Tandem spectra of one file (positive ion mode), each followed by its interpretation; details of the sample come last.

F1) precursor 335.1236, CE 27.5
(65.0394,0.03);(67.0549,0.04);(69.0706,1.00) <C5H9+>;(81.0705,0.05) <C6H9+>;(92.0501,0.03);(94.0656,0.05) <C6H8N+>;(97.0652,0.16) <C6H9O+>;(122.0603,0.08) <C7H8NO+>;(138.0549,0.05) <C7H8NO2+>;(140.0706,0.09) <C7H10NO2+>;(146.0961,0.05) <C10H12N+>;(150.0549,0.77) <C8H8NO2+>;(157.0887,0.03);(161.0835,0.04);(166.0499,0.30) <C8H8NO3+>;(172.1121,0.05) <C12H14N+>;(174.1274,0.07) <C12H16N+>;(176.0341,0.07) <C9H6NO3+>;(190.1222,0.05) <C12H16NO+>;(200.1069,0.07) <C13H14NO+>;(202.1224,0.10) <C13H16NO+>;(216.1014,0.04) <C13H14NO2+>;(218.1174,0.32) <C13H16NO2+>;(228.1018,0.17) <C14H14NO2+>;(234.1120,0.04) <C13H16NO3+>;(246.1124,0.27) <C14H16NO3+ (loss of C2H3NO3)>;(271.1067,0.05);(272.0905,0.03);(273.1236,0.04);(287.1024,0.08) <C15H15N2O4+ (loss of CH4O2)>;(289.1177,0.11) <C15H17N2O4+ (loss of CH2O2)>;(299.1024,0.06) <C16H15N2O4+ (loss of 2 H2O)>;(317.1129,0.25) <C16H17N2O5+ (loss of H2O)>;(335.1235,0.16) <precursor>.
-> Ion formula C16H19N2O6+; adduct and structure open.

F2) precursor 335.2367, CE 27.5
(55.0551,0.28) <C4H7+>;(67.0550,0.81) <C5H7+>;(69.0705,0.31) <C5H9+>;(71.0498,0.21) <C4H7O+>;(79.0548,0.64) <C6H7+>;(81.0705,0.89) <C6H9+>;(91.0548,0.68) <C7H7+>;(93.0704,0.75) <C7H9+>;(95.0496,0.30) <C6H7O+>;(95.0860,0.70) <C7H11+>;(105.0703,0.84) <C8H9+>;(107.0859,0.54) <C8H11+>;(109.1013,0.29) <C8H13+>;(117.0701,0.20) <C9H9+>;(119.0857,0.87) <C9H11+>;(121.1014,0.38) <C9H13+>;(131.0856,0.86) <C10H11+>;(133.1012,1.00) <C10H13+>;(135.1167,0.18) <C10H15+>;(142.0775,0.21) <C11H10+•>;(143.0856,0.33) <C11H11+>;(145.1011,0.68) <C11H13+>;(147.1170,0.23) <C11H15+>;(155.0853,0.18) <C12H11+>;(156.0930,0.18) <C12H12+•>;(157.1011,0.45) <C12H13+>;(159.1165,0.21) <C12H15+>;(171.1169,0.28) <C13H15+>;(173.1323,0.62) <C13H17+>;(175.1477,0.18) <C13H19+>;(187.1482,0.20) <C14H19+>;(195.1166,0.20) <C15H15+>;(197.1323,0.24) <C15H17+>;(199.1483,0.25) <C15H19+>;(209.1319,0.18) <C16H17+>;(277.1947,0.18) <C21H25+ (loss of C3H6O)>.
-> Best ion formula, uncertain: C24H31O+.

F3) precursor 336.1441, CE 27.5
(67.0550,0.21) <C5H7+>;(83.0497,0.07) <C5H7O+>;(93.0340,0.03);(94.0656,0.21) <C6H8N+>;(111.0443,0.04);(122.0602,1.00) <C7H8NO+>;(136.0756,0.06) <C8H10NO+>;(139.0389,0.17) <C7H7O3+>;(167.0339,0.08) <C8H7O4+>;(185.0444,0.06) <C8H9O5+>;(199.0600,0.12) <C9H11O5+>;(258.1119,0.03);(286.1074,0.03);(304.1177,0.07) <C16H18NO5+ (loss of CH4O)>.
-> Ion formula C17H22NO6+; adduct and structure open.

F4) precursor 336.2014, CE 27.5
(55.0550,0.09) <C4H7+>;(69.0342,0.05) <C4H5O+>;(72.0451,0.93) <C3H6NO+>;(85.0290,0.14) <C4H5O2+>;(86.0970,0.03);(97.0287,0.04) <C5H5O2+>;(100.1125,0.08) <C6H14N+>;(102.0917,0.08) <C5H12NO+>;(114.0916,0.34) <C6H12NO+>;(156.1382,0.85) <C9H18NO+>;(174.1488,1.00) <C9H20NO2+>;(209.1649,0.07).
-> Likely formula C15H29NO7 ([M+H]+, ion C15H30NO7+).

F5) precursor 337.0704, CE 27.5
(165.0700,0.10) <C13H9+>;(177.0695,0.02) <C14H9+>;(193.0648,0.07) <C14H9O+>;(194.0722,0.02);(205.0645,0.04) <C15H9O+>;(210.0674,0.08) <C14H10O2+•>;(220.0517,0.04) <C15H8O2+•>;(221.0597,0.12) <C15H9O2+>;(222.0668,0.02);(225.0913,0.02);(233.0597,0.03) <C16H9O2+>;(237.0550,0.03) <C15H9O3+>;(238.0623,0.09) <C15H10O3+•>;(248.0470,0.02);(249.0546,0.16) <C16H9O3+ (loss of C3H4O3)>;(250.0620,0.05) <C16H10O3+•>;(252.0418,0.03);(253.0858,0.04) <C16H13O3+ (loss of C3O3)>;(263.0701,0.04) <C17H11O3+ (loss of C2H2O3)>;(265.0497,0.03) <C16H9O4+ (loss of C3H4O2)>;(266.0574,0.16) <C16H10O4+•>;(276.0417,0.03);(277.0495,0.33) <C17H9O4+ (loss of C2H4O2)>;(278.0557,0.05);(281.0806,0.10) <C17H13O4+ (loss of C2O2)>;(291.0652,0.03) <C18H11O4+ (loss of CH2O2)>;(293.0441,0.03) <C17H9O5+ (loss of C2H4O)>;(293.0804,0.02) <C18H13O4+ (loss of CO2)>;(294.0521,0.22) <C17H10O5+•>;(295.0596,0.09) <C17H11O5+ (loss of C2H2O)>;(305.0443,0.07);(309.0754,0.31) <C18H13O5+ (loss of CO)>;(310.0788,0.02);(319.0602,0.05) <C19H11O5+ (loss of H2O)>;(322.0471,0.04) <C18H10O6+•>;(337.0704,1.00) <precursor>.
-> Likely formula C19H12O6 ([M+H]+, ion C19H13O6+).

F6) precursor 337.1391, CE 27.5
(65.0393,0.07) <C5H5+>;(79.0548,0.03);(85.0290,0.04);(92.0498,0.12) <C6H6N+>;(96.0810,0.10) <C6H10N+>;(105.0338,0.13) <C7H5O+>;(124.0758,0.07) <C7H10NO+>;(126.0915,0.16) <C7H12NO+>;(138.0912,0.05) <C8H12NO+>;(148.0392,0.07) <C8H6NO2+>;(152.0706,0.49) <C8H10NO2+>;(166.0498,1.00) <C8H8NO3+>;(176.0341,0.16) <C9H6NO3+>;(182.0447,0.19) <C8H8NO4+>;(194.0456,0.11) <C9H8NO4+>;(198.0779,0.04);(200.1077,0.05) <C13H14NO+>;(211.0858,0.04);(212.0942,0.07);(213.1014,0.04);(225.1019,0.07) <C14H13N2O+>;(227.1168,0.10);(228.1017,0.05) <C14H14NO2+>;(233.0919,0.06) <C12H13N2O3+>;(240.0890,0.04);(241.0973,0.03);(242.1051,0.06);(253.0963,0.07);(255.1127,0.13) <C15H15N2O2+ (loss of CH6O4)>;(271.1070,0.13);(273.1229,0.05) <C15H17N2O3+ (loss of CH2O2 + H2O)>;(283.1076,0.71) <C16H15N2O3+ (loss of 3 H2O)>;(284.1111,0.04);(289.1192,0.12) <C15H17N2O4+ (loss of CH4O2)>;(301.1179,0.63) <C16H17N2O4+ (loss of 2 H2O)>;(319.1284,0.65) <C16H19N2O5+ (loss of H2O)>.
-> Likely formula C16H20N2O6 ([M+H]+, ion C16H21N2O6+).

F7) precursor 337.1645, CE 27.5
(57.0344,0.40) <C3H5O+>;(79.0548,0.45) <C6H7+>;(83.0498,0.24) <C5H7O+>;(91.0546,0.59) <C7H7+>;(93.0704,0.45) <C7H9+>;(95.0496,0.44) <C6H7O+>;(105.0701,0.56) <C8H9+>;(107.0495,0.48) <C7H7O+>;(107.0857,0.38) <C8H11+>;(109.0650,0.38) <C7H9O+>;(117.0703,0.31) <C9H9+>;(119.0859,0.35) <C9H11+>;(121.0649,0.29) <C8H9O+>;(128.0621,0.24) <C10H8+•>;(129.0698,0.37) <C10H9+>;(131.0856,1.00) <C10H11+>;(135.0802,0.84) <C9H11O+>;(143.0856,0.78) <C11H11+>;(145.1012,0.27) <C11H13+>;(147.0804,0.29) <C10H11O+>;(156.0937,0.28) <C12H12+•>;(159.0804,0.61) <C11H11O+>;(161.0597,0.29) <C10H9O2+>;(163.0753,0.31) <C10H11O2+>;(171.1165,0.69) <C13H15+>;(177.0910,0.39) <C11H13O2+>;(187.0752,0.40) <C12H11O2+>;(189.1272,0.32) <C13H17O+>;(199.1118,0.61) <C14H15O+>;(205.0858,0.26) <C12H13O3+>;(217.1221,0.43) <C14H17O2+>;(219.1021,0.27) <C13H15O3+>;(227.1067,0.24) <C15H15O2+>;(245.1173,0.67) <C15H17O3+ (loss of C3H8O3)>;(263.1277,0.92) <C15H19O4+ (loss of C3H6O2)>;(337.1681,0.27) <precursor>.
-> Likely formula C18H24O6 ([M+H]+, ion C18H25O6+).

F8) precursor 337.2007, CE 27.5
(55.0186,0.07) <C3H3O+>;(55.0551,0.31) <C4H7+>;(57.0343,0.21) <C3H5O+>;(57.0707,0.22) <C4H9+>;(67.0550,0.46) <C5H7+>;(69.0342,0.17) <C4H5O+>;(69.0706,0.30) <C5H9+>;(71.0499,0.10) <C4H7O+>;(73.0290,0.11) <C3H5O2+>;(79.0549,0.37) <C6H7+>;(81.0705,0.69) <C6H9+>;(83.0497,0.11) <C5H7O+>;(83.0860,0.14) <C6H11+>;(85.0290,0.12) <C4H5O2+>;(85.0653,0.27) <C5H9O+>;(91.0547,0.21) <C7H7+>;(93.0703,0.22) <C7H9+>;(95.0496,0.07) <C6H7O+>;(95.0860,0.28) <C7H11+>;(97.0655,0.08) <C6H9O+>;(97.1016,0.06) <C7H13+>;(99.0446,0.06) <C5H7O2+>;(105.0704,0.06) <C8H9+>;(107.0860,0.15) <C8H11+>;(109.0651,0.21) <C7H9O+>;(109.1016,0.10) <C8H13+>;(111.0444,0.07) <C6H7O2+>;(111.0806,0.35) <C7H11O+>;(123.0807,0.06) <C8H11O+>;(125.0963,0.07) <C8H13O+>;(127.0753,0.16) <C7H11O2+>;(133.1012,0.32) <C10H13+>;(149.0961,1.00) <C10H13O+>;(153.0909,0.24) <C9H13O2+>;(171.1016,0.25) <C9H15O3+>;(189.1120,0.06) <C9H17O4+>.
-> Likely formula C19H28O5 ([M+H]+, ion C19H29O5+).

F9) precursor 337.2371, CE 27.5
(55.0552,0.09) <C4H7+>;(67.0550,0.21) <C5H7+>;(79.0549,0.15) <C6H7+>;(81.0706,0.95) <C6H9+>;(91.0550,0.09) <C7H7+>;(93.0706,0.17) <C7H9+>;(95.0860,0.23) <C7H11+>;(105.0702,0.16) <C8H9+>;(107.0860,0.18) <C8H11+>;(109.0650,0.07) <C7H9O+>;(109.1016,0.15) <C8H13+>;(119.0859,0.21) <C9H11+>;(121.0649,0.06) <C8H9O+>;(121.1015,0.15) <C9H13+>;(123.1171,1.00) <C9H15+>;(128.0264,0.06);(131.0861,0.09) <C10H11+>;(133.1014,0.16) <C10H13+>;(135.0805,0.18) <C9H11O+>;(143.0857,0.05) <C11H11+>;(145.1011,0.13) <C11H13+>;(147.0806,0.06) <C10H11O+>;(147.1166,0.06) <C11H15+>;(149.0959,0.08) <C10H13O+>;(157.1010,0.07) <C12H13+>;(159.1167,0.09) <C12H15+>;(161.0962,0.22) <C11H13O+>;(173.1330,0.06) <C13H17+>;(187.1479,0.07) <C14H19+>;(203.1431,0.33) <C14H19O+>;(215.1427,0.08);(217.1588,0.08) <C15H21O+>;(283.2052,0.09) <C20H27O+ (loss of 3 H2O)>;(301.2160,0.21) <C20H29O2+ (loss of 2 H2O)>;(319.2271,0.26) <C20H31O3+ (loss of H2O)>;(337.2371,0.67) <precursor>.
-> Ion formula C20H33O4+; adduct and structure open.

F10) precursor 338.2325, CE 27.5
(67.0550,0.06) <C5H7+>;(69.0706,0.09) <C5H9+>;(79.0549,0.06) <C6H7+>;(81.0706,0.10) <C6H9+>;(83.0500,0.04) <C5H7O+>;(86.0970,1.00) <C5H12N+>;(91.0546,0.11) <C7H7+>;(93.0702,0.12) <C7H9+>;(98.9756,0.09);(105.0702,0.11) <C8H9+>;(107.0860,0.05) <C8H11+>;(108.0446,0.03);(109.0649,0.08) <C7H9O+>;(111.0809,0.04) <C7H11O+>;(116.9863,0.05);(119.0854,0.04) <C9H11+>;(128.1072,0.03) <C7H14NO+>;(131.0856,0.04) <C10H11+>;(133.1013,0.15) <C10H13+>;(146.1174,0.30) <C7H16NO2+>;(147.1172,0.06) <C11H15+>;(151.0757,0.04);(151.1116,0.31) <C10H15O+>;(175.1117,0.04) <C12H15O+>;(260.2016,0.05) <C17H26NO+ (loss of C2H6O3)>;(274.9743,0.09);(278.2113,0.33) <C17H28NO2+ (loss of C2H4O2)>;(283.1691,0.04);(292.9862,0.05);(338.2320,0.11) <precursor>.
-> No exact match. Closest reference: JA-L-Ile, CCC=CCC1C(=O)CCC1CC(=O)NC(C(=O)O)C(C)CC ([M+H]+ 324.2169), shifted by +14.0157 (+CH2). That gives C19H31NO4 ([M+H]+). Likely change: one more CH2 (methylated form or homolog). The formula is firmer than the structure.

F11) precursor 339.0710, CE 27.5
(89.0390,0.05) <C7H5+>;(117.0337,0.08) <C8H5O+>;(135.0440,0.20) <C8H7O2+>;(145.0284,0.11) <C9H5O2+>;(147.0440,0.23) <C9H7O2+>;(149.0234,0.04);(163.0389,1.00) <C9H7O3+>;(175.0390,0.04);(177.0185,0.03);(177.0542,0.12) <C10H9O3+>;(203.0337,0.91) <C11H7O4+>;(205.0494,0.04);(215.0339,0.05) <C12H7O4+>;(231.0288,0.13) <C12H7O5+>;(233.0441,0.05) <C12H9O5+>;(261.0396,0.06) <C13H9O6+ (loss of C2H6O3)>;(279.0495,0.07) <C13H11O7+ (loss of C2H4O2)>;(291.0496,0.04) <C14H11O7+ (loss of CH4O2)>;(339.0705,0.05) <precursor>.
-> Likely formula C15H14O9 ([M+H]+, ion C15H15O9+).

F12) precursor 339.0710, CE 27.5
(89.0390,0.05) <C7H5+>;(117.0337,0.08) <C8H5O+>;(135.0440,0.20) <C8H7O2+>;(145.0284,0.11) <C9H5O2+>;(147.0440,0.23) <C9H7O2+>;(149.0234,0.04);(163.0389,1.00) <C9H7O3+>;(175.0390,0.04);(177.0185,0.03);(177.0542,0.12) <C10H9O3+>;(203.0337,0.91) <C11H7O4+>;(205.0494,0.04);(215.0339,0.05) <C12H7O4+>;(231.0288,0.13) <C12H7O5+>;(233.0441,0.05) <C12H9O5+>;(261.0396,0.06) <C13H9O6+ (loss of C2H6O3)>;(279.0495,0.07) <C13H11O7+ (loss of C2H4O2)>;(291.0496,0.04) <C14H11O7+ (loss of CH4O2)>;(339.0705,0.05) <precursor>.
-> Likely formula C15H14O9 ([M+H]+, ion C15H15O9+).

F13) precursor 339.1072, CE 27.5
(69.0343,0.08) <C4H5O+>;(81.0341,0.19) <C5H5O+>;(85.0290,0.05) <C4H5O2+>;(89.0391,0.09) <C7H5+>;(91.0548,0.04);(109.0287,0.07) <C6H5O2+>;(117.0337,0.26) <C8H5O+>;(145.0283,0.60) <C9H5O2+>;(149.0596,0.07) <C9H9O2+>;(177.0545,1.00) <C10H9O3+>;(178.0580,0.03);(321.0965,0.21) <C16H17O7+ (loss of H2O)>.
-> Ion formula C16H19O8+; adduct and structure open. Class: Cinnamic acids and derivatives.

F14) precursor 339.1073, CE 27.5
(69.0343,0.07) <C4H5O+>;(81.0341,0.17) <C5H5O+>;(85.0290,0.09) <C4H5O2+>;(89.0390,0.07) <C7H5+>;(99.0445,0.04);(109.0287,0.07) <C6H5O2+>;(117.0337,0.24) <C8H5O+>;(127.0390,0.06) <C6H7O3+>;(145.0283,0.60) <C9H5O2+>;(149.0597,0.08) <C9H9O2+>;(177.0545,1.00) <C10H9O3+>;(178.0583,0.03);(195.0648,0.04) <C10H11O4+>;(321.0964,0.16) <C16H17O7+ (loss of H2O)>;(339.1070,0.03) <precursor>.
-> Ion formula C16H19O8+; adduct and structure open. Class: Cinnamic acids and derivatives.

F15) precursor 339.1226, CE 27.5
(190.0776,0.19) <C15H10+•>;(205.1010,0.28) <C16H13+>;(218.0728,0.05);(233.0959,0.51) <C17H13O+>;(234.0991,0.03);(261.0908,1.00) <C18H13O2+ (loss of C2H6O3)>;(262.0941,0.07);(279.1013,0.35) <C18H15O3+ (loss of C2H4O2)>;(283.1690,0.04).
-> Ion formula C20H19O5+; adduct and structure open.

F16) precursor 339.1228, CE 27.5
(70.0571,0.04);(98.9759,0.04);(169.0639,0.06);(189.0702,0.05) <C15H9+>;(190.0776,0.27) <C15H10+•>;(191.0850,0.03);(203.0858,0.04);(205.1012,0.54) <C16H13+>;(206.1063,0.04);(209.0959,0.05) <C15H13O+>;(218.0721,0.10) <C16H10O+•>;(219.0796,0.04);(233.0959,1.00) <C17H13O+>;(234.0997,0.09);(246.0676,0.04);(251.1078,0.07) <C17H15O2+ (loss of C3H4O3)>;(261.0909,0.95) <C18H13O2+ (loss of C2H6O3)>;(262.0948,0.10);(274.9749,0.07);(279.1013,0.75) <C18H15O3+ (loss of C2H4O2)>;(280.1078,0.08);(281.1177,0.05) <C18H17O3+ (loss of C2H2O2)>;(283.1696,0.05);(292.9857,0.04);(309.1127,0.09) <C19H17O4+ (loss of CH2O)>;(339.1223,0.46) <precursor>.
-> Ion formula C20H19O5+; adduct and structure open.

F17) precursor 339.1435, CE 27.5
(67.0550,0.09) <C5H7+>;(69.0343,0.21) <C4H5O+>;(79.0549,0.04) <C6H7+>;(81.0341,0.17) <C5H5O+>;(81.0705,0.04);(85.0290,0.07) <C4H5O2+>;(89.0391,0.10) <C7H5+>;(91.0547,0.05) <C7H7+>;(93.0704,0.04);(105.0703,0.05) <C8H9+>;(109.0288,0.05) <C6H5O2+>;(109.1013,0.03);(111.0806,0.04);(117.0337,0.26) <C8H5O+>;(145.0283,0.62) <C9H5O2+>;(149.0596,0.07) <C9H9O2+>;(149.0960,0.03);(177.0545,1.00) <C10H9O3+>;(178.0577,0.04);(217.1223,0.03);(321.0956,0.13).
-> Best formula C17H22O7 as [M+H]+; not identified further.

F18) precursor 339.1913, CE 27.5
(84.0813,0.11) <C5H10N+>;(101.1077,0.05) <C5H13N2+>;(117.0337,0.15) <C8H5O+>;(145.0284,0.53) <C9H5O2+>;(149.0598,0.05) <C9H9O2+>;(177.0546,1.00) <C10H9O3+>;(178.0582,0.03);(277.1545,0.51) <C15H21N2O3+ (loss of C2H6O2)>;(303.1705,0.03);(321.1807,0.14) <C17H25N2O4+ (loss of H2O)>.
-> Likely formula C17H26N2O5 ([M+H]+, ion C17H27N2O5+).
Possible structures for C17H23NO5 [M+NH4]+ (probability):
COc1cc(C=CC(=O)OCC(=O)NCCC(C)C)ccc1O: 0.05
CCC(CC)NC(=O)COC(=O)C=Cc1ccc(O)c(OC)c1: 0.04
CCCC(C)NC(=O)COC(=O)C=Cc1ccc(O)c(OC)c1: 0.03
something else: 0.88
